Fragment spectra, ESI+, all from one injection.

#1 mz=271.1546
155.107:100[C9H15O2+] 97.065:78[C6H9O+] 95.086:67[C7H11+] 123.081:56 115.076:43[C6H11O2+] 109.102:41[C8H13+] 235.133:35[C14H19O3+ (loss of 2 H2O)] 193.123:33[C12H17O2+ (loss of C2H6O3)] 121.102:33[C9H13+] 137.097:28[C9H13O+] 207.139:28[C13H19O2+ (loss of CH2O2 + H2O)] 195.102:27[C11H15O3+ (loss of C3H8O2)] 135.117:27[C10H15+] 111.081:22[C7H11O+] 93.071:21[C7H9+] 107.086:21[C8H11+] 175.112:20[C12H15O+ (loss of C2H8O4)] 113.060:20[C6H9O2+] 109.065:20[C7H9O+] 153.091:17[C9H13O2+] 139.076:17[C8H11O2+] 151.112:16[C10H15O+]
Result: Ion C14H23O5+, likely [M+H]+ of C14H22O5; structure open. RT 727 s.

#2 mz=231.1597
123.117:100[C9H15+] 167.143:59[C11H19O+ (loss of CH2O2 + H2O)] 85.065:53[C5H9O+] 107.086:46[C8H11+] 81.071:43[C6H9+] 149.133:31[C11H17+ (loss of CH6O4)] 109.102:31[C8H13+] 95.086:27[C7H11+] 121.102:26[C9H13+] 137.096:21[C9H13O+ (loss of C3H10O3)] 125.097:21[C8H13O+] 83.086:21[C6H11+] 123.081:20 111.081:19[C7H11O+] 97.065:16[C6H9O+] 155.107:15[C9H15O2+ (loss of C3H8O2)] 69.034:15[C4H5O+] 99.045:14[C5H7O2+] 139.112:12[C9H15O+ (loss of C3H8O3)] 185.154:12[C11H21O2+ (loss of CH2O2)] 195.139:11[C12H19O2+ (loss of 2 H2O)] 177.128:10[C12H17O+ (loss of 3 H2O)]
Result: Ion C12H23O4+, likely [M+H]+ of C12H22O4; structure open. RT 727 s.

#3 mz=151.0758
107.086:100[C8H11+ (loss of CO2)] 109.065:69[C7H9O+ (loss of C2H2O)] 151.076:52[C9H11O2+ precursor] 109.102:39 81.071:33[C6H9+ (loss of C3H2O2)] 123.081:32 105.070:29[C8H9+ (loss of CH2O2)] 123.117:28 95.086:28[C7H11+ (loss of C2O2)] 93.071:25[C7H9+ (loss of C2H2O2)] 89.060:23 133.102:22 133.065:16[C9H9O+ (loss of H2O)] 91.055:14[C7H7+ (loss of C2H4O2)] 95.050:13[C6H7O+ (loss of C3H4O)] 67.055:12[C5H7+ (loss of C4H4O2)] 79.055:9[C6H7+ (loss of C3H4O2)] 128.020:8 109.029:8[C6H5O2+ (loss of C3H6)] 69.071:5[C5H9+ (loss of C4H2O2)] 123.044:5[C7H7O2+ (loss of C2H4)] 100.025:5
Result: Ion formula C9H11O2+; adduct and structure open. RT 727 s.

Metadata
Source given for the study: C57BL/6
Mass spectrometer: Q-Exactive
Study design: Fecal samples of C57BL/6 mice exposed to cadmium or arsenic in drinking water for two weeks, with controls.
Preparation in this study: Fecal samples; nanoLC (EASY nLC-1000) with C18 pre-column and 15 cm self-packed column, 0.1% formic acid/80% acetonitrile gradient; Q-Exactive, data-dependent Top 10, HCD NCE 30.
Method: nanoLC Q-Exactive positive DDA
Title: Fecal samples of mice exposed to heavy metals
